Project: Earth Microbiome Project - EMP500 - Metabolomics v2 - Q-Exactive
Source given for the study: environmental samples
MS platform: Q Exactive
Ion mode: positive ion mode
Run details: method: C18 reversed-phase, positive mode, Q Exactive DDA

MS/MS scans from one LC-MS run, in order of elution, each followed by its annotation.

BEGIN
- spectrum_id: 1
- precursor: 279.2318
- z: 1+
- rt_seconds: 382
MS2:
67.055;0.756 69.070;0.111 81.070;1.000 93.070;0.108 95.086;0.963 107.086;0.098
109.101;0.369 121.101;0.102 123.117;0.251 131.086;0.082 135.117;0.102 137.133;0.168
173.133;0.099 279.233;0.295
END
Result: Composition C18H31O2+; not identified further. Likely class: Fatty Acyls. (p = 1.00).
Annotated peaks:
- 67.055: C5H7+
- 69.070: C5H9+
- 81.070: C6H9+
- 93.070: C7H9+
- 95.086: C7H11+
- 107.086: C8H11+
- 109.101: C8H13+
- 121.101: C9H13+
- 123.117: C9H15+
- 131.086: C10H11+
- 135.117: C10H15+
- 137.133: C10H17+
- 279.233: C18H31O2+ precursor

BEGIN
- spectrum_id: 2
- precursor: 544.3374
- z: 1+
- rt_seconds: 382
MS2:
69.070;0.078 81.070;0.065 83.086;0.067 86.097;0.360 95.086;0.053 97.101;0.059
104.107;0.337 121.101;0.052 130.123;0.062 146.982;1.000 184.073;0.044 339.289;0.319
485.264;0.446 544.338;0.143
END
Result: [M+Na]+ of LPC 18:1, C26H52NO7P. (p = 0.90).
Annotated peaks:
- 69.070: C5H9+
- 81.070: C6H9+
- 83.086: C6H11+
- 86.097: C5H12N+
- 95.086: C7H11+
- 97.101: C7H13+
- 104.107: C5H14NO+
- 121.101: C9H13+
- 130.123: C7H16NO+
- 146.982: C2H5NaO4P+
- 339.289: C21H39O3+
- 485.264: C23H43NaO7P+ (C3H9N lost)
- 544.338: C26H52NNaO7P+ precursor

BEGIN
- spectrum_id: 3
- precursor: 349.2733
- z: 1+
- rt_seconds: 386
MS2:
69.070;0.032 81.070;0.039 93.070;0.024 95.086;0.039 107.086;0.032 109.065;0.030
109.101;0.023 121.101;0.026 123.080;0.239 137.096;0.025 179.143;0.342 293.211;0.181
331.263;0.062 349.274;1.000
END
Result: Composition C22H37O3+; not identified further. (p = 0.99).
Annotated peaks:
- 69.070: C5H9+
- 81.070: C6H9+
- 93.070: C7H9+
- 95.086: C7H11+
- 107.086: C8H11+
- 109.065: C7H9O+
- 109.101: C8H13+
- 121.101: C9H13+
- 123.080: C8H11O+
- 137.096: C9H13O+
- 179.143: C12H19O+
- 293.211: C18H29O3+ (C4H8 lost)
- 331.263: C22H35O2+ (H2O lost)
- 349.274: C22H37O3+ precursor

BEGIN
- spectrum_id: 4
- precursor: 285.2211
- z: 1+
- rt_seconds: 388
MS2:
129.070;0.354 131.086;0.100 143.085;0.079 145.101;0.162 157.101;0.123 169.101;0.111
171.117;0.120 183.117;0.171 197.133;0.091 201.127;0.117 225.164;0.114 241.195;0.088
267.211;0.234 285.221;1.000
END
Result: Composition C20H29O+; not identified further. (p = 1.00).
Annotated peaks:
- 129.070: C10H9+
- 131.086: C10H11+
- 143.085: C11H11+
- 145.101: C11H13+
- 157.101: C12H13+
- 169.101: C13H13+
- 171.117: C13H15+
- 183.117: C14H15+
- 197.133: C15H17+ (C5H12O lost)
- 201.127: C14H17O+ (C6H12 lost)
- 225.164: C17H21+ (C3H8O lost)
- 241.195: C18H25+ (C2H4O lost)
- 267.211: C20H27+ (H2O lost)
- 285.221: C20H29O+ precursor

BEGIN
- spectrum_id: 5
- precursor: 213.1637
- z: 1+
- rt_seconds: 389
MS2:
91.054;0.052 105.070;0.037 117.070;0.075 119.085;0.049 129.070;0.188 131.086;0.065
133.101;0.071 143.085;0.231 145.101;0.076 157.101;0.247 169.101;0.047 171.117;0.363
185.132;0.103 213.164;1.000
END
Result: Composition C16H21+; not identified further. May be an in-source fragment. (p = 1.00).
Annotated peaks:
- 91.054: C7H7+
- 105.070: C8H9+
- 117.070: C9H9+ (C7H12 lost)
- 119.085: C9H11+ (C7H10 lost)
- 129.070: C10H9+ (C6H12 lost)
- 131.086: C10H11+ (C6H10 lost)
- 133.101: C10H13+ (C6H8 lost)
- 143.085: C11H11+ (C5H10 lost)
- 145.101: C11H13+ (C5H8 lost)
- 157.101: C12H13+ (C4H8 lost)
- 169.101: C13H13+ (C3H8 lost)
- 171.117: C13H15+ (C3H6 lost)
- 185.132: C14H17+ (C2H4 lost)
- 213.164: C16H21+ precursor

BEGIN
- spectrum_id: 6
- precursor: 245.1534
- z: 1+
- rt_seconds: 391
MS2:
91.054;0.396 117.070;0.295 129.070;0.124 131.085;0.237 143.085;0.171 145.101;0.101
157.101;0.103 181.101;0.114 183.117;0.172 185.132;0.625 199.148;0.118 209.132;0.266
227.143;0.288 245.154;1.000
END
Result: Composition C16H21O2+; not identified further. (p = 1.00).
Annotated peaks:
- 91.054: C7H7+
- 117.070: C9H9+
- 129.070: C10H9+
- 131.085: C10H11+
- 143.085: C11H11+
- 145.101: C11H13+
- 157.101: C12H13+ (C4H8O2 lost)
- 181.101: C14H13+ (C2H8O2 lost)
- 183.117: C14H15+ (C2H6O2 lost)
- 185.132: C14H17+ (C2H4O2 lost)
- 199.148: C15H19+ (CH2O2 lost)
- 209.132: C16H17+ (2 H2O lost)
- 227.143: C16H19O+ (H2O lost)
- 245.154: C16H21O2+ precursor

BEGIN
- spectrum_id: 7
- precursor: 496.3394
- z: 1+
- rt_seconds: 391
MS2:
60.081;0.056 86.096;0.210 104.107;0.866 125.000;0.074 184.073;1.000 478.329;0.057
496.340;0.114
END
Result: [M+H]+ of LPC 16:0, C24H50NO7P (rule-based lipid annotation).
Annotated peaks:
- 60.081: C3H10N+
- 86.096: C5H12N+
- 104.107: C5H14NO+
- 125.000: C2H6O4P+
- 184.073: C5H15NO4P+
- 478.329: C24H49NO6P+ (H2O lost)
- 496.340: C24H51NO7P+ precursor

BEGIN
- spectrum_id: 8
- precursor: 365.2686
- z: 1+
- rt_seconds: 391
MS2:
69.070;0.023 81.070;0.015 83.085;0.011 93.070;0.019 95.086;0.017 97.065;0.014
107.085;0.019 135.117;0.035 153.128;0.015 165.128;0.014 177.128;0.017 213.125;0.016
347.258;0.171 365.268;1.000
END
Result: Composition C22H37O4+; not identified further. (p = 0.98).
Annotated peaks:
- 69.070: C5H9+
- 81.070: C6H9+
- 83.085: C6H11+
- 93.070: C7H9+
- 95.086: C7H11+
- 97.065: C6H9O+
- 107.085: C8H11+
- 135.117: C10H15+
- 153.128: C10H17O+
- 165.128: C11H17O+
- 177.128: C12H17O+
- 347.258: C22H35O3+ (H2O lost)
- 365.268: C22H37O4+ precursor

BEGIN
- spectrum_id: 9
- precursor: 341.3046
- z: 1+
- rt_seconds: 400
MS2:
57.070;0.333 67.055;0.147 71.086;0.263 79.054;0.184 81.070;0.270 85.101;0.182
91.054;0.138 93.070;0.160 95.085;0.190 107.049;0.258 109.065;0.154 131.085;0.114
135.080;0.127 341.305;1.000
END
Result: Best ion formula, uncertain: C21H41O3+. May be an in-source fragment. (p = 0.84).
Annotated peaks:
- 57.070: C4H9+
- 67.055: C5H7+
- 71.086: C5H11+
- 79.054: C6H7+
- 81.070: C6H9+
- 85.101: C6H13+
- 91.054: C7H7+
- 93.070: C7H9+
- 95.085: C7H11+
- 107.049: C7H7O+
- 109.065: C7H9O+
- 131.085: C10H11+
- 135.080: C9H11O+
- 341.305: C21H41O3+ precursor

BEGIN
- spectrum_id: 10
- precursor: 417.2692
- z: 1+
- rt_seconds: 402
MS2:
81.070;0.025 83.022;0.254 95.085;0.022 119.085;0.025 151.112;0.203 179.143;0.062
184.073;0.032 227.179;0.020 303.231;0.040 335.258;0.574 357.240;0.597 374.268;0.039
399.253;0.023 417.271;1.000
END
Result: No confident match or formula.

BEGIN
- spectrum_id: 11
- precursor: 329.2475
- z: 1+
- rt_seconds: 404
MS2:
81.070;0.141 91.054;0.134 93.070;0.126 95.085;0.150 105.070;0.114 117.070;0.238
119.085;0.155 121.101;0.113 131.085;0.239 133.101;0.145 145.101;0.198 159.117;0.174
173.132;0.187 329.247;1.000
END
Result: Composition C22H33O2+; not identified further. (p = 1.00).
Annotated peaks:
- 81.070: C6H9+
- 91.054: C7H7+
- 93.070: C7H9+
- 95.085: C7H11+
- 105.070: C8H9+
- 117.070: C9H9+
- 119.085: C9H11+
- 121.101: C9H13+
- 131.085: C10H11+
- 133.101: C10H13+
- 145.101: C11H13+
- 159.117: C12H15+
- 173.132: C13H17+
- 329.247: C22H33O2+ precursor

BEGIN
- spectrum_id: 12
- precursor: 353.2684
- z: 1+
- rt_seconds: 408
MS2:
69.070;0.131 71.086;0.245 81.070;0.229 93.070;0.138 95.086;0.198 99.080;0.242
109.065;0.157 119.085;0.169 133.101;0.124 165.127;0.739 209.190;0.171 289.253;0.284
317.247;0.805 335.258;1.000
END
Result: C21H37O4+; most likely C21H36O4 as [M+H]+. No structure assigned. (p = 0.90).
Annotated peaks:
- 69.070: C5H9+
- 71.086: C5H11+
- 81.070: C6H9+
- 93.070: C7H9+
- 95.086: C7H11+
- 99.080: C6H11O+
- 109.065: C7H9O+
- 119.085: C9H11+
- 133.101: C10H13+
- 165.127: C11H17O+
- 209.190: C14H25O+
- 289.253: C20H33O+ (CH2O2 + H2O lost)
- 317.247: C21H33O2+ (2 H2O lost)
- 335.258: C21H35O3+ (H2O lost)

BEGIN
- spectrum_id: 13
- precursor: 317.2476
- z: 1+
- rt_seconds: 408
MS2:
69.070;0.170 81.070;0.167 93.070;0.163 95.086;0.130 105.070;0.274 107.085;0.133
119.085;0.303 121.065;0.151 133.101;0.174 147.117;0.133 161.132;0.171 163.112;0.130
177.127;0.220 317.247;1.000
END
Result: Composition C21H33O2+; not identified further. (p = 0.99).
Annotated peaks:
- 69.070: C5H9+
- 81.070: C6H9+
- 93.070: C7H9+
- 95.086: C7H11+
- 105.070: C8H9+
- 107.085: C8H11+
- 119.085: C9H11+
- 121.065: C8H9O+
- 133.101: C10H13+
- 147.117: C11H15+
- 161.132: C12H17+
- 163.112: C11H15O+
- 177.127: C12H17O+
- 317.247: C21H33O2+ precursor

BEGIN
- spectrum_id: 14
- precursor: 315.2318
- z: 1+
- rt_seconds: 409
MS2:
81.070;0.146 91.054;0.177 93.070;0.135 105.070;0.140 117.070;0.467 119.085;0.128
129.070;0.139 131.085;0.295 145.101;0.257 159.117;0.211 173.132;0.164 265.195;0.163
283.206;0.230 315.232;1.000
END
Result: Composition C21H31O2+; not identified further. (p = 1.00).
Annotated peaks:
- 81.070: C6H9+
- 91.054: C7H7+
- 93.070: C7H9+
- 105.070: C8H9+
- 117.070: C9H9+
- 119.085: C9H11+
- 129.070: C10H9+
- 131.085: C10H11+
- 145.101: C11H13+
- 159.117: C12H15+
- 173.132: C13H17+
- 265.195: C20H25+ (CH6O2 lost)
- 283.206: C20H27O+ (CH4O lost)
- 315.232: C21H31O2+ precursor

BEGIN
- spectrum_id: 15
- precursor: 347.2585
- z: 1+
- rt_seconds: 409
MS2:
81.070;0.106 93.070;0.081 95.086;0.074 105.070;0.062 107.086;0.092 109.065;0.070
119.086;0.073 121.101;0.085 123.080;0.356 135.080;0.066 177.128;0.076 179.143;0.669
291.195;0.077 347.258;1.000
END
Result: Composition C22H35O3+; not identified further. (p = 0.99).
Annotated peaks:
- 81.070: C6H9+
- 93.070: C7H9+
- 95.086: C7H11+
- 105.070: C8H9+
- 107.086: C8H11+
- 109.065: C7H9O+
- 119.086: C9H11+
- 121.101: C9H13+
- 123.080: C8H11O+
- 135.080: C9H11O+
- 177.128: C12H17O+
- 179.143: C12H19O+
- 291.195: C18H27O3+ (C4H8 lost)
- 347.258: C22H35O3+ precursor

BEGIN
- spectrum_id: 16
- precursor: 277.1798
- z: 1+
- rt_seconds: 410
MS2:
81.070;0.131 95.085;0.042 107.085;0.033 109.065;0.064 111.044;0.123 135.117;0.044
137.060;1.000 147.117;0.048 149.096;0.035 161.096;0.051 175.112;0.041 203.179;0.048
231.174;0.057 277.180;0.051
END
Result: Composition C17H25O3+; not identified further. (p = 1.00).
Annotated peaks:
- 81.070: C6H9+
- 95.085: C7H11+
- 109.065: C7H9O+
- 111.044: C6H7O2+
- 135.117: C10H15+
- 137.060: C8H9O2+
- 147.117: C11H15+
- 161.096: C11H13O+
- 175.112: C12H15O+
- 203.179: C15H23+ (C2H2O3 lost)
- 231.174: C16H23O+ (CH2O2 lost)
- 277.180: C17H25O3+ precursor

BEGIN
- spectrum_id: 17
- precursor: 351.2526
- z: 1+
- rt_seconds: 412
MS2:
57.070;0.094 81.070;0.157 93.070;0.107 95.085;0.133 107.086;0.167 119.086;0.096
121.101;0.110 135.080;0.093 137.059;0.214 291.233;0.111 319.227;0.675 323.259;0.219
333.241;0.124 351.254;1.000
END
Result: Composition C21H35O4+; not identified further. (p = 1.00).
Annotated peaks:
- 57.070: C4H9+
- 81.070: C6H9+
- 93.070: C7H9+
- 95.085: C7H11+
- 107.086: C8H11+
- 119.086: C9H11+
- 121.101: C9H13+
- 135.080: C9H11O+
- 137.059: C8H9O2+
- 291.233: C19H31O2+ (C2H4O2 lost)
- 319.227: C20H31O3+ (CH4O lost)
- 323.259: C20H35O3+ (CO lost)
- 333.241: C21H33O3+ (H2O lost)
- 351.254: C21H35O4+ precursor

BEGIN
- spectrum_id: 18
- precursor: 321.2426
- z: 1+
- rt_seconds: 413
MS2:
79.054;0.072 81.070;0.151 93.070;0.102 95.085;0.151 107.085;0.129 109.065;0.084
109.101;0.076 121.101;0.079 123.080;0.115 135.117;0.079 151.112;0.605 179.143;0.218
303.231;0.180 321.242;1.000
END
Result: Composition C20H33O3+; not identified further. (p = 1.00).
Annotated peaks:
- 79.054: C6H7+
- 81.070: C6H9+
- 93.070: C7H9+
- 95.085: C7H11+
- 107.085: C8H11+
- 109.065: C7H9O+
- 109.101: C8H13+
- 121.101: C9H13+
- 123.080: C8H11O+
- 135.117: C10H15+
- 151.112: C10H15O+
- 179.143: C12H19O+
- 303.231: C20H31O2+ (H2O lost)
- 321.242: C20H33O3+ precursor

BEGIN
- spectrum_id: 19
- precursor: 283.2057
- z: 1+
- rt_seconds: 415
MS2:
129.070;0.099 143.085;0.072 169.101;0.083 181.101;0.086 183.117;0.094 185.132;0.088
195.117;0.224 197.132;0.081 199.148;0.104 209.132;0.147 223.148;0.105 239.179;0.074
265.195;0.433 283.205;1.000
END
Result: Composition C20H27O+; not identified further. (p = 1.00).
Annotated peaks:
- 129.070: C10H9+
- 143.085: C11H11+
- 169.101: C13H13+
- 181.101: C14H13+
- 183.117: C14H15+
- 185.132: C14H17+ (C6H10O lost)
- 195.117: C15H15+ (C5H12O lost)
- 197.132: C15H17+ (C5H10O lost)
- 199.148: C15H19+ (C5H8O lost)
- 209.132: C16H17+ (C4H10O lost)
- 223.148: C17H19+ (C3H8O lost)
- 239.179: C18H23+ (C2H4O lost)
- 265.195: C20H25+ (H2O lost)
- 283.205: C20H27O+ precursor

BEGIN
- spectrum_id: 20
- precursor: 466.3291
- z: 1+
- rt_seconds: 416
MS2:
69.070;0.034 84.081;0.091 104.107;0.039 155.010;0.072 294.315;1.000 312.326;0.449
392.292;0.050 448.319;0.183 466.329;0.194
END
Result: C23H49NO6P+; most likely C23H48NO6P as [M+H]+. No structure assigned. Likely class: Glycerophospholipids. (p = 0.97).
Annotated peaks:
- 84.081: C5H10N+
- 155.010: C3H8O5P+
- 294.315: C20H40N+
- 312.326: C20H42NO+
- 392.292: C20H43NO4P+ (C3H6O2 lost)
- 448.319: C23H47NO5P+ (H2O lost)
- 466.329: C23H49NO6P+ precursor

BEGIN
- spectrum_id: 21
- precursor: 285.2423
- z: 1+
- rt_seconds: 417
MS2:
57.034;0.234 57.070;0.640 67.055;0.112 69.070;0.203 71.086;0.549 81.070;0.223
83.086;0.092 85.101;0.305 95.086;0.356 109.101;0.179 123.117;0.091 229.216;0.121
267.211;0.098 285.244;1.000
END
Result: Unassigned.

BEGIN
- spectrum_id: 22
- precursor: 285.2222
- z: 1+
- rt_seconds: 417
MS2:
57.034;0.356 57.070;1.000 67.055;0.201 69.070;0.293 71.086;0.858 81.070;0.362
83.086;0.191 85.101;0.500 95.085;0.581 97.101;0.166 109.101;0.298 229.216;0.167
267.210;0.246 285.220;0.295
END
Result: Composition C20H29O+; not identified further. (p = 1.00).
Annotated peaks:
- 57.034: C3H5O+
- 57.070: C4H9+
- 67.055: C5H7+
- 69.070: C5H9+
- 71.086: C5H11+
- 81.070: C6H9+
- 83.086: C6H11+
- 85.101: C6H13+
- 95.085: C7H11+
- 97.101: C7H13+
- 109.101: C8H13+
- 267.210: C20H27+ (H2O lost)
- 285.220: C20H29O+ precursor

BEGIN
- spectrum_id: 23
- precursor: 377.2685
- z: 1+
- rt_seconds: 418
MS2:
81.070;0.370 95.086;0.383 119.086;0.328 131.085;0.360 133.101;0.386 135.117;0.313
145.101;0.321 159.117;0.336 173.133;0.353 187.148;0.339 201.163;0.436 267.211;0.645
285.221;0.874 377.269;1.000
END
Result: Composition C23H37O4+; not identified further. (p = 1.00).
Annotated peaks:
- 81.070: C6H9+
- 95.086: C7H11+
- 119.086: C9H11+
- 131.085: C10H11+
- 133.101: C10H13+
- 135.117: C10H15+
- 145.101: C11H13+
- 159.117: C12H15+
- 173.133: C13H17+
- 187.148: C14H19+
- 201.163: C15H21+
- 267.211: C20H27+
- 285.221: C20H29O+ (C3H8O3 lost)
- 377.269: C23H37O4+ precursor

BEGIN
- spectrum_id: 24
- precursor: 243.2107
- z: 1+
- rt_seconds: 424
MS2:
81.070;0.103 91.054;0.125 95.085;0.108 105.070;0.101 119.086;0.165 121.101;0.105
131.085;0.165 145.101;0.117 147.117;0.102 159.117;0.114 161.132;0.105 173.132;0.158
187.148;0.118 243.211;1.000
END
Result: Composition C18H27+; not identified further. (p = 1.00).
Annotated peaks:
- 81.070: C6H9+
- 91.054: C7H7+
- 95.085: C7H11+
- 105.070: C8H9+
- 119.086: C9H11+
- 121.101: C9H13+
- 131.085: C10H11+
- 145.101: C11H13+ (C7H14 lost)
- 147.117: C11H15+ (C7H12 lost)
- 159.117: C12H15+ (C6H12 lost)
- 161.132: C12H17+ (C6H10 lost)
- 173.132: C13H17+ (C5H10 lost)
- 187.148: C14H19+ (C4H8 lost)
- 243.211: C18H27+ precursor

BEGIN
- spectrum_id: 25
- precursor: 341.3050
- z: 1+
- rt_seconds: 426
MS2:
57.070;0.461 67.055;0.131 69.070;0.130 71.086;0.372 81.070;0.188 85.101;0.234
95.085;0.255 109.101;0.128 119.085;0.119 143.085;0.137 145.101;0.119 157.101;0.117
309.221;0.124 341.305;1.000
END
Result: Composition C21H41O3+; not identified further. Likely class: Glycerolipids. (p = 1.00).
Annotated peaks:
- 57.070: C4H9+
- 67.055: C5H7+
- 69.070: C5H9+
- 71.086: C5H11+
- 81.070: C6H9+
- 85.101: C6H13+
- 95.085: C7H11+
- 109.101: C8H13+
- 119.085: C9H11+
- 145.101: C11H13+
- 341.305: C21H41O3+ precursor

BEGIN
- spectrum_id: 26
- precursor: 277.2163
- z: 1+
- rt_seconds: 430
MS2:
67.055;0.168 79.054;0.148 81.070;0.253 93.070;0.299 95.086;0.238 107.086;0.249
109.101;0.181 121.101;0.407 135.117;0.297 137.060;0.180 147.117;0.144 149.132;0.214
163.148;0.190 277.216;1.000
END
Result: Composition C18H29O2+; not identified further. (p = 1.00).
Annotated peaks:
- 67.055: C5H7+
- 79.054: C6H7+
- 81.070: C6H9+
- 93.070: C7H9+
- 95.086: C7H11+
- 107.086: C8H11+
- 109.101: C8H13+
- 121.101: C9H13+
- 135.117: C10H15+
- 137.060: C8H9O2+
- 147.117: C11H15+
- 149.132: C11H17+
- 163.148: C12H19+
- 277.216: C18H29O2+ precursor

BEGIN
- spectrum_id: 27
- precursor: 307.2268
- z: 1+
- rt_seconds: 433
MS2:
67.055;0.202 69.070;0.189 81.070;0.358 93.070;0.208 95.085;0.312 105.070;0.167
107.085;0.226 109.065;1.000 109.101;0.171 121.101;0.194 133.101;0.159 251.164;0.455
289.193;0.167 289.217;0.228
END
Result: Not annotated.

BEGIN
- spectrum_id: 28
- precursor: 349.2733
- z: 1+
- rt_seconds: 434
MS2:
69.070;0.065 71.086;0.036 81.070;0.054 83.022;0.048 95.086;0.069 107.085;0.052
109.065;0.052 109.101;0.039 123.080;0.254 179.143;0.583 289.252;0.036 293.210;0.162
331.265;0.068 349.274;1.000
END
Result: Composition C22H37O3+; not identified further. (p = 0.99).
Annotated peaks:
- 69.070: C5H9+
- 71.086: C5H11+
- 81.070: C6H9+
- 95.086: C7H11+
- 107.085: C8H11+
- 109.065: C7H9O+
- 109.101: C8H13+
- 123.080: C8H11O+
- 179.143: C12H19O+
- 289.252: C20H33O+ (C2H4O2 lost)
- 293.210: C18H29O3+ (C4H8 lost)
- 349.274: C22H37O3+ precursor

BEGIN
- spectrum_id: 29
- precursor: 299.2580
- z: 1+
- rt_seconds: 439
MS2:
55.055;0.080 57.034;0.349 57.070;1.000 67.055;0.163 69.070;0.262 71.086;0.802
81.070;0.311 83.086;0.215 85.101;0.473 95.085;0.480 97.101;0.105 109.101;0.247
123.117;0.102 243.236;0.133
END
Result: Unknown.

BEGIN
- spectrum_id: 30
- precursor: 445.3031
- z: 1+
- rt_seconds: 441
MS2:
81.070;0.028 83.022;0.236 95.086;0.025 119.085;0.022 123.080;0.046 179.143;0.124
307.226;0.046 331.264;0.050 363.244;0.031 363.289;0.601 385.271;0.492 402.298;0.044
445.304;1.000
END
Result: No annotation.

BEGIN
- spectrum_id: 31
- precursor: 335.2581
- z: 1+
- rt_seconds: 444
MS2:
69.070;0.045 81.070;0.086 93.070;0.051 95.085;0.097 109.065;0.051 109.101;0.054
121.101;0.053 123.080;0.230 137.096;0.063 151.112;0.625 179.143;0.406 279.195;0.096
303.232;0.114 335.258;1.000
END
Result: Composition C21H35O3+; not identified further. (p = 1.00).
Annotated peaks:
- 69.070: C5H9+
- 81.070: C6H9+
- 93.070: C7H9+
- 95.085: C7H11+
- 109.065: C7H9O+
- 109.101: C8H13+
- 121.101: C9H13+
- 123.080: C8H11O+
- 137.096: C9H13O+
- 151.112: C10H15O+
- 179.143: C12H19O+
- 279.195: C17H27O3+ (C4H8 lost)
- 303.232: C20H31O2+ (CH4O lost)
- 335.258: C21H35O3+ precursor

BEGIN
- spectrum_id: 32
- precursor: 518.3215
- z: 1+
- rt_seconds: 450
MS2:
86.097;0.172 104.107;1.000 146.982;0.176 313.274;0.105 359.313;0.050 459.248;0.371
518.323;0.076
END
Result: C24H50NO7P, seen as [M+Na]+: LPC 16:0. Compound class: lysophosphatidylcholine.
Annotated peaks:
- 86.097: C5H12N+
- 104.107: C5H14NO+
- 146.982: C2H5NaO4P+
- 313.274: C19H37O3+
- 459.248: C21H41NaO7P+ (C3H9N lost)
- 518.323: C24H50NNaO7P+ precursor

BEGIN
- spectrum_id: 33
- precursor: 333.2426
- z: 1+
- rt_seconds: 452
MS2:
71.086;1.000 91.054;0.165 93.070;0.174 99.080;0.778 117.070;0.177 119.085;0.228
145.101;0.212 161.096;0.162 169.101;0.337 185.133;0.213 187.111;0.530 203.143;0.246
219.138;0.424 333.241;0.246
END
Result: Composition C21H33O3+; not identified further. (p = 1.00).
Annotated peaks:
- 71.086: C5H11+
- 91.054: C7H7+
- 93.070: C7H9+
- 99.080: C6H11O+
- 117.070: C9H9+
- 119.085: C9H11+
- 145.101: C11H13+
- 161.096: C11H13O+
- 169.101: C13H13+
- 185.133: C14H17+
- 187.111: C13H15O+
- 203.143: C14H19O+
- 219.138: C14H19O2+
- 333.241: C21H33O3+ precursor
